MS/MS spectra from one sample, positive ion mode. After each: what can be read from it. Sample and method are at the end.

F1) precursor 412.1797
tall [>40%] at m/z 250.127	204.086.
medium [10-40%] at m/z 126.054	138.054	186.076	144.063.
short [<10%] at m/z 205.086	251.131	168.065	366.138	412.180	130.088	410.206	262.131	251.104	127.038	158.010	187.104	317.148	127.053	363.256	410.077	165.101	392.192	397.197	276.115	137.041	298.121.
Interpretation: Ion C16H30NO11+, likely [M+H]+ of C16H29NO11; structure open. Likely class: Organooxygen compounds. (p = 0.97). tR 95 s.
Structure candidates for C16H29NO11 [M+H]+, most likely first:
  0.16 CCOC1OC(CO)C(O)C(OC2OC(CO)C(O)C(O)C2O)C1NC(C)=O (in silico)
  0.03 CCOC1OC(CO)C(O)C(OC2OC(CO)C(O)C(O)C2NC(C)=O)C1O
  0.81 something else
Peak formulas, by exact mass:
  m/z 126.054 C6H8NO2+
  m/z 127.038 C6H7O3+
  m/z 138.054 C7H8NO2+
  m/z 144.063 C6H10NO3+
  m/z 168.065 C8H10NO3+
  m/z 186.076 C8H12NO4+
  m/z 204.086 C8H14NO5+
  m/z 205.086 C12H13O3+
  m/z 250.127 C10H20NO6+ (loss of C6H10O5)
  m/z 366.138 C14H24NO10+ (loss of C2H6O)
  m/z 412.180 C16H30NO11+ precursor

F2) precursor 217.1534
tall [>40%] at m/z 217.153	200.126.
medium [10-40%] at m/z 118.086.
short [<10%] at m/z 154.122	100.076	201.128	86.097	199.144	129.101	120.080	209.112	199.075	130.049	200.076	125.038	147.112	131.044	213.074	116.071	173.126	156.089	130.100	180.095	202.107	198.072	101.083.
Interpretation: Ion C10H21N2O3+, likely [M+H]+ of C10H20N2O3; structure open. (p = 0.96). tR 96 s.
Structure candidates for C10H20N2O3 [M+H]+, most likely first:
  0.34 2-(5-aminopentanoylamino)-3-methylbutanoic acid, CC(C)C(NC(=O)CCCCN)C(=O)O
  0.66 something else
Peak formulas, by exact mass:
  m/z 86.097 C5H12N+ (loss of C5H9NO3)
  m/z 100.076 C5H10NO+ (loss of C5H11NO2)
  m/z 118.086 C5H12NO2+ (loss of C5H9NO)
  m/z 120.080 C8H10N+ (loss of C2H11NO3)
  m/z 129.101 C6H13N2O+ (loss of C4H8O2)
  m/z 154.122 C9H16NO+ (loss of CH5NO2)
  m/z 199.144 C10H19N2O2+ (loss of H2O)
  m/z 200.126 C10H18NO3+ (loss of NH3)
  m/z 217.153 C10H21N2O3+ precursor

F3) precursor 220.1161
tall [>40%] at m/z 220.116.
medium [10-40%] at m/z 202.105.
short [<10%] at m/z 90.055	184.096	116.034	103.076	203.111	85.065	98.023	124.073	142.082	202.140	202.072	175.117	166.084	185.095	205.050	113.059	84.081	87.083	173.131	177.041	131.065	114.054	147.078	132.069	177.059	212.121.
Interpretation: Formula C9H17NO5, ion [M+H]+. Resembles pantothenic acid (CC(C)(CO)C(O)C(=O)NCCC(=O)O) but not peak for peak; possibly an isomer. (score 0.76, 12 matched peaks). tR 97 s.
Peak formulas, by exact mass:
  m/z 85.065 C5H9O+ (loss of C4H9NO4)
  m/z 90.055 C3H8NO2+ (loss of C6H10O3)
  m/z 98.023 C4H4NO2+ (loss of C5H14O3)
  m/z 103.076 C5H11O2+ (loss of C4H7NO3)
  m/z 113.059 C6H9O2+ (loss of C3H9NO3)
  m/z 116.034 C4H6NO3+ (loss of C5H12O2)
  m/z 184.096 C9H14NO3+ (loss of 2 H2O)
  m/z 202.105 C9H16NO4+ (loss of H2O)
  m/z 220.116 C9H18NO5+ precursor

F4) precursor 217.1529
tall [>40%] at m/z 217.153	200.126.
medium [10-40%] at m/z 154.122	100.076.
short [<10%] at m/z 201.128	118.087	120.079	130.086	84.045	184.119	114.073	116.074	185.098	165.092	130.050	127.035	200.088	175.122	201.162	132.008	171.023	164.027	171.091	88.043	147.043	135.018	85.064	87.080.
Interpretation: Ion C10H21N2O3+, likely [M+H]+ of C10H20N2O3; structure open. Likely class: Carboxylic acids and derivatives. (p = 0.93). tR 97 s.
Structure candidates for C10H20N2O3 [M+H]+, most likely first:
  0.34 2-(5-aminopentanoylamino)-3-methylbutanoic acid, CC(C)C(NC(=O)CCCCN)C(=O)O
  0.66 something else
Peak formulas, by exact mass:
  m/z 84.045 C4H6NO+ (loss of C6H15NO2)
  m/z 100.076 C5H10NO+ (loss of C5H11NO2)
  m/z 118.087 C5H12NO2+ (loss of C5H9NO)
  m/z 120.079 C8H10N+ (loss of C2H11NO3)
  m/z 130.050 C5H8NO3+ (loss of C5H13N)
  m/z 130.086 C6H12NO2+ (loss of C4H9NO)
  m/z 154.122 C9H16NO+ (loss of CH5NO2)
  m/z 200.126 C10H18NO3+ (loss of NH3)
  m/z 217.153 C10H21N2O3+ precursor

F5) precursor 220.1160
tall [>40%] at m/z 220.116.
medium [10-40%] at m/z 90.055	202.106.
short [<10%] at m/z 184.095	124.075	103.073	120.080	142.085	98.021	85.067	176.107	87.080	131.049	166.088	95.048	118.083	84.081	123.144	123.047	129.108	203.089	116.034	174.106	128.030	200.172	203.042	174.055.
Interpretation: Putatively pantothenic acid (C9H17NO5, [M+H]+): N(CCC(=O)O)C(=O)C(O)C(C)(C)CO. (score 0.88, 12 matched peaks). tR 99 s.
Peak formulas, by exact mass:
  m/z 87.080 C5H11O+ (loss of C4H7NO4)
  m/z 90.055 C3H8NO2+ (loss of C6H10O3)
  m/z 95.048 C6H7O+ (loss of C3H11NO4)
  m/z 103.073 C5H11O2+ (piece *C(O)C(C)(C)CO)
  m/z 116.034 C4H6NO3+ (piece *C(=O)NCCC(=O)O)
  m/z 124.075 C7H10NO+ (loss of C2H8O4)
  m/z 142.085 C7H12NO2+ (loss of C2H6O3)
  m/z 184.095 C9H14NO3+ (loss of 2 H2O)
  m/z 202.106 C9H16NO4+ (loss of H2O)
  m/z 220.116 C9H18NO5+ precursor

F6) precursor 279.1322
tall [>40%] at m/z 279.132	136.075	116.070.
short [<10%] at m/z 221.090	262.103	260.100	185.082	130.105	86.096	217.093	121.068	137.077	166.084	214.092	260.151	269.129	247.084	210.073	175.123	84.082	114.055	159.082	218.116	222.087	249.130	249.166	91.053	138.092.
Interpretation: Level 3: C14H18N2O4 | [M+H]+ | tyrosyl-proline or isomer | NC(Cc1ccc(O)cc1)C(=O)N1CCCC1C(=O)O. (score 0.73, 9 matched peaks). tR 104 s.
Peak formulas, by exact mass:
  m/z 84.082 C5H10N+ (loss of C9H9NO4)
  m/z 86.096 C5H12N+ (loss of C9H7NO4)
  m/z 91.053 C7H7+ (loss of C7H12N2O4)
  m/z 114.055 C5H8NO2+ (loss of C9H11NO2)
  m/z 116.070 C5H10NO2+ (loss of C9H9NO2)
  m/z 136.075 C8H10NO+ (loss of C6H9NO3)
  m/z 262.103 C14H16NO4+ (loss of NH3)
  m/z 279.132 C14H19N2O4+ precursor

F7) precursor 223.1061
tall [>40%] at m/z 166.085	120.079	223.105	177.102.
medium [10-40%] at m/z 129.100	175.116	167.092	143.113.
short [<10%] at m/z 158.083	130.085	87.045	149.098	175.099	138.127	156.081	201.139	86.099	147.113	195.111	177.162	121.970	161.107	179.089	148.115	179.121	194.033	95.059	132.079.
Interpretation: Glycyl-phenylalanine, NCC(=O)NC(Cc1ccccc1)C(=O)O or a close isomer (C11H14N2O3, [M+H]+). Likely class: Carboxylic acids and derivatives. (p = 0.93). tR 105 s.
Structure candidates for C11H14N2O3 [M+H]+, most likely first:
  0.93 Glycyl-phenylalanine, NCC(=O)NC(Cc1ccccc1)C(=O)O
  0.07 something else
Peak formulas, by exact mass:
  m/z 87.045 C4H7O2+ (loss of C7H8N2O)
  m/z 95.059 C5H7N2+ (loss of C6H8O3)
  m/z 120.079 C8H10N+ (loss of C3H5NO3)
  m/z 130.085 C6H12NO2+ (loss of C5H3NO)
  m/z 132.079 C9H10N+ (loss of C2H5NO3)
  m/z 161.107 C10H13N2+ (loss of CH2O3)
  m/z 166.085 C9H12NO2+ (loss of C2H3NO)
  m/z 177.102 C10H13N2O+ (loss of CH2O2)
  m/z 195.111 C10H15N2O2+ (loss of CO)
  m/z 223.105 C11H15N2O3+ precursor

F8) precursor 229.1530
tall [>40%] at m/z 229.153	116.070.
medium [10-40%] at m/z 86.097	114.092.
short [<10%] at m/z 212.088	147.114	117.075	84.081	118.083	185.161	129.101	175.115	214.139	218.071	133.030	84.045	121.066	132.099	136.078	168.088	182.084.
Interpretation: Ion C11H21N2O3+, likely [M+H]+ of C11H20N2O3; structure open. Likely class: Carboxylic acids and derivatives. (p = 0.95). tR 106 s.
Structure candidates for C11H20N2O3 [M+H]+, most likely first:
  0.18 H-Ile-Pro-OH, CCC(C)C(N)C(=O)N1CCCC1C(=O)O
  0.14 Leucylproline, CC(C)CC(N)C(=O)N1CCCC1C(=O)O
  0.68 something else
Peak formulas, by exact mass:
  m/z 86.097 C5H12N+ (loss of C6H9NO3)
  m/z 114.092 C6H12NO+ (loss of C5H9NO2)
  m/z 116.070 C5H10NO2+ (loss of C6H11NO)
  m/z 229.153 C11H21N2O3+ precursor

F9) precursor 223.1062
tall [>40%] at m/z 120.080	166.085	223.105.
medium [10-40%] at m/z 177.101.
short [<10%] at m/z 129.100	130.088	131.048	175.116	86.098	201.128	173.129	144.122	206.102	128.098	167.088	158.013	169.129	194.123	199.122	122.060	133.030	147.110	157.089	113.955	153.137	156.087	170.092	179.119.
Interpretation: Glycyl-phenylalanine, NCC(=O)NC(Cc1ccccc1)C(=O)O or a close isomer (C11H14N2O3, [M+H]+). (p = 0.92). tR 107 s.
Structure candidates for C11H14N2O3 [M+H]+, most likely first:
  0.92 Glycyl-phenylalanine, NCC(=O)NC(Cc1ccccc1)C(=O)O
  0.08 something else
Peak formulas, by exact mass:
  m/z 120.080 C8H10N+ (loss of C3H5NO3)
  m/z 131.048 C9H7O+ (loss of C2H8N2O2)
  m/z 166.085 C9H12NO2+ (loss of C2H3NO)
  m/z 177.101 C10H13N2O+ (loss of CH2O2)
  m/z 223.105 C11H15N2O3+ precursor

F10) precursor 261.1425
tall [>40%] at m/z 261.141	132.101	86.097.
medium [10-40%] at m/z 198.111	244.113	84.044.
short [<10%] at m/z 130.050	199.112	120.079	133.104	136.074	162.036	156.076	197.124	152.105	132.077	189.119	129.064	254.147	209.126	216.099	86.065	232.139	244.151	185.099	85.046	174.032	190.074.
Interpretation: Tentative: gamma-Glutamylleucine (C11H20N2O5, [M+H]+), CC(C)CC(NC(=O)CCC(N)C(=O)O)C(=O)O, or a close isomer. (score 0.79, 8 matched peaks). tR 109 s.
Peak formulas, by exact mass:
  m/z 84.044 C4H6NO+ (loss of C7H15NO4)
  m/z 86.097 C5H12N+ (loss of C6H9NO5)
  m/z 130.050 C5H8NO3+ (loss of C6H13NO2)
  m/z 132.101 C6H14NO2+ (loss of C5H7NO3)
  m/z 152.105 C9H14NO+ (loss of C2H7NO4)
  m/z 198.111 C10H16NO3+ (loss of CH5NO2)
  m/z 261.141 C11H21N2O5+ precursor

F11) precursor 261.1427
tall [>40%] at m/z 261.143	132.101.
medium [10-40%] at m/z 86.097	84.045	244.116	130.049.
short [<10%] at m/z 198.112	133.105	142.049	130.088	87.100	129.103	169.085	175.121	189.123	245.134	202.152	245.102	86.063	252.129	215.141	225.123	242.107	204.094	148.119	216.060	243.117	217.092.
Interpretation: Formula C11H20N2O5, ion [M+H]+. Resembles gamma-Glutamylleucine (CC(C)CC(NC(=O)CCC(N)C(=O)O)C(=O)O) but not peak for peak; possibly an isomer. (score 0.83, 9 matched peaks). tR 110 s.
Peak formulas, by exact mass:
  m/z 84.045 C4H6NO+ (loss of C7H15NO4)
  m/z 86.097 C5H12N+ (loss of C6H9NO5)
  m/z 130.049 C5H8NO3+ (loss of C6H13NO2)
  m/z 132.101 C6H14NO2+ (loss of C5H7NO3)
  m/z 142.049 C6H8NO3+ (loss of C5H13NO2)
  m/z 169.085 C9H13O3+ (loss of C2H8N2O2)
  m/z 198.112 C10H16NO3+ (loss of CH5NO2)
  m/z 244.116 C11H18NO5+ (loss of NH3)
  m/z 261.143 C11H21N2O5+ precursor

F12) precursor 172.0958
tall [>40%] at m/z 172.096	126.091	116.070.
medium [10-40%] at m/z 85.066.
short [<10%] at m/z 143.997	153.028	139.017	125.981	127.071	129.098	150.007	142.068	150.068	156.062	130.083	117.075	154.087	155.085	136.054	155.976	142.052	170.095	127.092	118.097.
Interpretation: Ion C8H14NO3+, likely [M+H]+ of C8H13NO3; structure open. (p = 0.93). tR 116 s.
Peak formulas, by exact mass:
  m/z 85.066 C5H9O+ (loss of C3H5NO2)
  m/z 116.070 C5H10NO2+ (loss of C3H4O)
  m/z 126.091 C7H12NO+ (loss of CH2O2)
  m/z 154.087 C8H12NO2+ (loss of H2O)
  m/z 172.096 C8H14NO3+ precursor

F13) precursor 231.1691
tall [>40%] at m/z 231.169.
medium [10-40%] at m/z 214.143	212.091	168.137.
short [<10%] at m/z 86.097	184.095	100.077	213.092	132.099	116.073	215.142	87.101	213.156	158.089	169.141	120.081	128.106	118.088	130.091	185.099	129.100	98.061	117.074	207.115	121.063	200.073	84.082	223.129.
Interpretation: Ion C11H23N2O3+, likely [M+H]+ of C11H22N2O3; structure open. Likely class: Carboxylic acids and derivatives. (p = 0.98). tR 117 s.
Structure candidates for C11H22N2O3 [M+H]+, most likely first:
  0.36 2-(5-aminopentanoylamino)-4-methylpentanoic acid, CC(C)CC(NC(=O)CCCCN)C(=O)O
  0.03 2-(5-aminopentanoylamino)-3-methylpentanoic acid, CCC(C)C(NC(=O)CCCCN)C(=O)O (in silico)
  0.61 something else
Peak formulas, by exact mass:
  m/z 86.097 C5H12N+ (loss of C6H11NO3)
  m/z 100.077 C5H10NO+ (loss of C6H13NO2)
  m/z 120.081 C8H10N+ (loss of C3H13NO3)
  m/z 128.106 C7H14NO+ (loss of C4H9NO2)
  m/z 168.137 C10H18NO+ (loss of CH5NO2)
  m/z 213.156 C11H21N2O2+ (loss of H2O)
  m/z 214.143 C11H20NO3+ (loss of NH3)
  m/z 231.169 C11H23N2O3+ precursor

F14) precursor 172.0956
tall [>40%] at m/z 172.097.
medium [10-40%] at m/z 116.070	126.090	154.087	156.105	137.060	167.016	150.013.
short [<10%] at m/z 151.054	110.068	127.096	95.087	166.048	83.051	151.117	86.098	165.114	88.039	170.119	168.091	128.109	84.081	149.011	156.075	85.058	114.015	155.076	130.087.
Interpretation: Ion C8H14NO3+, likely [M+H]+ of C8H13NO3; structure open. (p = 0.91). tR 117 s.
Peak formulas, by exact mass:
  m/z 84.081 C5H10N+ (loss of C3H4O3)
  m/z 86.098 C5H12N+ (loss of C3H2O3)
  m/z 88.039 C3H6NO2+ (loss of C5H8O)
  m/z 116.070 C5H10NO2+ (loss of C3H4O)
  m/z 126.090 C7H12NO+ (loss of CH2O2)
  m/z 130.087 C6H12NO2+ (loss of C2H2O)
  m/z 137.060 C8H9O2+ (loss of H2O + NH3)
  m/z 154.087 C8H12NO2+ (loss of H2O)
  m/z 172.097 C8H14NO3+ precursor

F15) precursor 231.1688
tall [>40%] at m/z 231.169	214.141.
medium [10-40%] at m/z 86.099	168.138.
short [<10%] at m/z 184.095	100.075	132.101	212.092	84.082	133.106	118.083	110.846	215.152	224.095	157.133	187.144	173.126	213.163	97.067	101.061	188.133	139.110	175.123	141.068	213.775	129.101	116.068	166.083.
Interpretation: Ion C11H23N2O3+, likely [M+H]+ of C11H22N2O3; structure open. Likely class: Carboxylic acids and derivatives. (p = 0.95). tR 118 s.
Structure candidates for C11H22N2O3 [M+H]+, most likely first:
  0.36 2-(5-aminopentanoylamino)-4-methylpentanoic acid, CC(C)CC(NC(=O)CCCCN)C(=O)O
  0.03 2-(5-aminopentanoylamino)-3-methylpentanoic acid, CCC(C)C(NC(=O)CCCCN)C(=O)O (in silico)
  0.61 something else
Peak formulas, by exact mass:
  m/z 84.082 C5H10N+ (loss of C6H13NO3)
  m/z 100.075 C5H10NO+ (loss of C6H13NO2)
  m/z 116.068 C5H10NO2+ (loss of C6H13NO)
  m/z 129.101 C6H13N2O+ (loss of C5H10O2)
  m/z 132.101 C6H14NO2+ (loss of C5H9NO)
  m/z 139.110 C9H15O+ (loss of C2H8N2O2)
  m/z 157.133 C8H17N2O+ (loss of C3H6O2)
  m/z 168.138 C10H18NO+ (loss of CH5NO2)
  m/z 173.126 C8H17N2O2+ (loss of C3H6O)
  m/z 187.144 C9H19N2O2+ (loss of C2H4O)
  m/z 214.141 C11H20NO3+ (loss of NH3)
  m/z 231.169 C11H23N2O3+ precursor

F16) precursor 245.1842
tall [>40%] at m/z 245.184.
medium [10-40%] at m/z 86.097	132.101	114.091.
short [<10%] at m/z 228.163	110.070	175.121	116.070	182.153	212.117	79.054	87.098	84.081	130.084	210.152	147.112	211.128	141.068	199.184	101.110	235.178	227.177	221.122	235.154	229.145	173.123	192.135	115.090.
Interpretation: Ion C12H25N2O3+, likely [M+H]+ of C12H24N2O3; structure open. Likely class: Carboxylic acids and derivatives. (p = 0.95). tR 123 s.
Structure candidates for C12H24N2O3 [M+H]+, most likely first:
  0.21 2-(6-aminohexanoylamino)-4-methylpentanoic acid, CC(C)CC(NC(=O)CCCCCN)C(=O)O
  0.08 2-(6-aminohexanoylamino)-3-methylpentanoic acid, CCC(C)C(NC(=O)CCCCCN)C(=O)O
  0.07 N-(6-aminohexanoyl)-6-aminohexanoic acid, NCCCCCC(=O)NCCCCCC(=O)O
  0.64 something else
Peak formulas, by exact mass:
  m/z 79.054 C6H7+ (loss of C6H18N2O3)
  m/z 84.081 C5H10N+ (loss of C7H15NO3)
  m/z 86.097 C5H12N+ (loss of C7H13NO3)
  m/z 114.091 C6H12NO+ (loss of C6H13NO2)
  m/z 116.070 C5H10NO2+ (loss of C7H15NO)
  m/z 130.084 C6H12NO2+ (loss of C6H13NO)
  m/z 132.101 C6H14NO2+ (loss of C6H11NO)
  m/z 147.112 C6H15N2O2+ (loss of C6H10O)
  m/z 175.121 C11H15N2+ (loss of CH10O3)
  m/z 182.153 C11H20NO+ (loss of CH5NO2)
  m/z 192.135 C12H18NO+ (loss of 2 H2O + NH3)
  m/z 227.177 C12H23N2O2+ (loss of H2O)
  m/z 245.184 C12H25N2O3+ precursor

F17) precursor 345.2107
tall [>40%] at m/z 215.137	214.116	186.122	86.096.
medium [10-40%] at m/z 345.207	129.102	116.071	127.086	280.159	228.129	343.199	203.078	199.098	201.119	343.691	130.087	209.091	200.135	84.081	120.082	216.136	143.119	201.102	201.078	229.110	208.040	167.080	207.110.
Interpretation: Ion C15H29N4O5+, likely [M+H]+ of C15H28N4O5; structure open. (p = 0.93). tR 125 s.
Peak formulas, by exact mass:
  m/z 84.081 C5H10N+
  m/z 86.096 C5H12N+
  m/z 116.071 C5H10NO2+
  m/z 120.082 C8H10N+
  m/z 127.086 C6H11N2O+
  m/z 129.102 C6H13N2O+
  m/z 130.087 C6H12NO2+
  m/z 167.080 C8H11N2O2+ (loss of C7H18N2O3)
  m/z 186.122 C8H16N3O2+ (loss of C7H13NO3)
  m/z 201.102 C12H13N2O+ (loss of C3H16N2O4)
  m/z 214.116 C9H16N3O3+ (loss of C6H13NO2)
  m/z 215.137 C10H19N2O3+ (loss of C5H10N2O2)
  m/z 216.136 C14H18NO+ (loss of CH11N3O4)

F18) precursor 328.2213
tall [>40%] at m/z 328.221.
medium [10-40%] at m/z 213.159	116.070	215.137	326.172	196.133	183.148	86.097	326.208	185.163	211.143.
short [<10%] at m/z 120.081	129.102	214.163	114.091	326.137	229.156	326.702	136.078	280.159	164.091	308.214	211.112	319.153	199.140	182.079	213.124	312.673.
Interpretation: Ion C16H30N3O4+, likely [M+H]+ of C16H29N3O4; structure open. (p = 0.91). tR 127 s.
Structure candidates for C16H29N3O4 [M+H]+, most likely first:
  0.06 Leu-Val-Pro, CC(C)CC(N)C(=O)NC(C(=O)N1CCCC1C(=O)O)C(C)C
  0.04 Ile-Val-Pro, CCC(C)C(N)C(=O)NC(C(=O)N1CCCC1C(=O)O)C(C)C
  0.03 Val-Leu-Pro, CC(C)CC(NC(=O)C(N)C(C)C)C(=O)N1CCCC1C(=O)O
  0.87 something else
Peak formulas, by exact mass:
  m/z 86.097 C5H12N+
  m/z 114.091 C6H12NO+
  m/z 116.070 C5H10NO2+
  m/z 120.081 C8H10N+
  m/z 129.102 C6H13N2O+ (loss of C10H17NO3)
  m/z 164.091 C6H14NO4+ (loss of C10H16N2)
  m/z 182.079 C9H12NO3+ (loss of C7H18N2O)
  m/z 183.148 C10H19N2O+ (loss of C6H11NO3)
  m/z 185.163 C10H21N2O+ (loss of C6H9NO3)
  m/z 196.133 C11H18NO2+ (loss of C5H12N2O2)
  m/z 211.143 C11H19N2O2+ (loss of C5H11NO2)
  m/z 213.159 C11H21N2O2+ (loss of C5H9NO2)
  m/z 215.137 C10H19N2O3+ (loss of C6H11NO)
  m/z 328.221 C16H30N3O4+ precursor

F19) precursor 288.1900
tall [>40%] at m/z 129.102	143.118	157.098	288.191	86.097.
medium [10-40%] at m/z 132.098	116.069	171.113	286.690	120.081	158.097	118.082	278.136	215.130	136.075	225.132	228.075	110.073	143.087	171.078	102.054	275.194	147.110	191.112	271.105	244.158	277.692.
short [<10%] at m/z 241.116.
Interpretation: Ion C13H26N3O4+, likely [M+H]+ of C13H25N3O4; structure open. (p = 0.92). tR 127 s.
Structure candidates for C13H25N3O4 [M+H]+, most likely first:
  0.16 Gly-Val-Leu, CC(C)CC(NC(=O)C(NC(=O)CN)C(C)C)C(=O)O
  0.11 Gly-Leu-Val, CC(C)CC(NC(=O)CN)C(=O)NC(C(=O)O)C(C)C
  0.09 Gly-Val-Ile, CCC(C)C(NC(=O)C(NC(=O)CN)C(C)C)C(=O)O
  0.07 Gly-Ile-Val, CCC(C)C(NC(=O)CN)C(=O)NC(C(=O)O)C(C)C
  0.57 something else
Peak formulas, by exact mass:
  m/z 86.097 C5H12N+
  m/z 102.054 C4H8NO2+ (loss of C9H18N2O2)
  m/z 116.069 C5H10NO2+ (loss of C8H16N2O2)
  m/z 120.081 C8H10N+ (loss of C5H16N2O4)
  m/z 129.102 C6H13N2O+ (loss of C7H13NO3)
  m/z 136.075 C8H10NO+ (loss of C5H16N2O3)
  m/z 143.087 C11H11+ (loss of C2H15N3O4)
  m/z 143.118 C7H15N2O+ (loss of C6H11NO3)
  m/z 157.098 C7H13N2O2+ (loss of C6H13NO2)
  m/z 158.097 C11H12N+ (loss of C2H14N2O4)
  m/z 171.113 C8H15N2O2+ (loss of C5H11NO2)
  m/z 288.191 C13H26N3O4+ precursor

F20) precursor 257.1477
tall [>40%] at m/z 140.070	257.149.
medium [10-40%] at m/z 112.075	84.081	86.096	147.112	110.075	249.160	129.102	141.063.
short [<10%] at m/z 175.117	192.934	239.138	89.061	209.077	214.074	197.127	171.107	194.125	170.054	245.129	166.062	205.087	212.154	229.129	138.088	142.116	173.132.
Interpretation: Composition C12H21N2O4+; not identified further. (p = 0.91). tR 128 s.
Peak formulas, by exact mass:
  m/z 84.081 C5H10N+ (loss of C7H11NO4)
  m/z 86.096 C5H12N+ (loss of C7H9NO4)
  m/z 89.061 C4H9O2+ (loss of C8H12N2O2)
  m/z 112.075 C6H10NO+ (loss of C6H11NO3)
  m/z 129.102 C6H13N2O+ (loss of C6H8O3)
  m/z 140.070 C7H10NO2+ (loss of C5H11NO2)
  m/z 147.112 C6H15N2O2+ (loss of C6H6O2)
  m/z 197.127 C10H17N2O2+ (loss of C2H4O2)
  m/z 239.138 C12H19N2O3+ (loss of H2O)
  m/z 257.149 C12H21N2O4+ precursor

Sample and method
Species: Mus musculus
Acquired on: maXis
Preparation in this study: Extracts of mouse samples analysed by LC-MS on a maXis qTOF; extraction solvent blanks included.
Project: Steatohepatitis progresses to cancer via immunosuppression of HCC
Tags: HCC, NAFLD, NASH
MassIVE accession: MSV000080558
